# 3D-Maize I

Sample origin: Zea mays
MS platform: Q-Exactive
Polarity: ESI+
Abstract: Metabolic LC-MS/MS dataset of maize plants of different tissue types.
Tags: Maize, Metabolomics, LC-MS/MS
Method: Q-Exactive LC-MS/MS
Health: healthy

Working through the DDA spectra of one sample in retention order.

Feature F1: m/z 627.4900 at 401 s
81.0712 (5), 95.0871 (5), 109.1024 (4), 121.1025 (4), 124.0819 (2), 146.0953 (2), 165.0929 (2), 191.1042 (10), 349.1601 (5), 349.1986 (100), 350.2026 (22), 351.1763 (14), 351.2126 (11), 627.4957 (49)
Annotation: No annotation.

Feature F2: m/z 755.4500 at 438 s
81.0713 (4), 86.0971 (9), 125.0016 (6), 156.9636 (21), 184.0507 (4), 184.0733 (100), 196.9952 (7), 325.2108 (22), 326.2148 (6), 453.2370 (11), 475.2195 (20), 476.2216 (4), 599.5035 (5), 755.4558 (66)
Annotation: Unknown.

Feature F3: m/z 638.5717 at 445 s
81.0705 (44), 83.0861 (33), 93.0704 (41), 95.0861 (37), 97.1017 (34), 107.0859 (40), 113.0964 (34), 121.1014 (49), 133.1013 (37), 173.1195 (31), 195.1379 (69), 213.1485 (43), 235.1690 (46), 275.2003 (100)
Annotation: Best formula C39H72O5 as [M+NH4]+; not identified further.
Peak assignments: 81.0705 C6H9+ | 83.0861 C6H11+ | 93.0704 C7H9+ | 95.0861 C7H11+ | 97.1017 C7H13+ | 107.0859 C8H11+ | 113.0964 C7H13O+ | 121.1014 C9H13+ | 133.1013 C10H13+ | 173.1195 C12H15N+• | 195.1379 C12H19O2+ | 213.1485 C12H21O3+ | 235.1690 C15H23O2+ | 275.2003 C18H27O2+

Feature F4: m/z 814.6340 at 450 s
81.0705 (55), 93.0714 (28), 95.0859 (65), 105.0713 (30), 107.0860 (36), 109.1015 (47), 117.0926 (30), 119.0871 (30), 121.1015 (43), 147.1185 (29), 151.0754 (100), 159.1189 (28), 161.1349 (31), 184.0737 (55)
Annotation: PC 38:2, C46H88NO8P, [M+H]+; phosphatidylcholine by its class-specific fragments.
Peak assignments: 81.0705 C6H9+ | 95.0859 C7H11+ | 107.0860 C8H11+ | 109.1015 C8H13+ | 121.1015 C9H13+ | 151.0754 C9H11O2+ | 184.0737 C5H15NO4P+
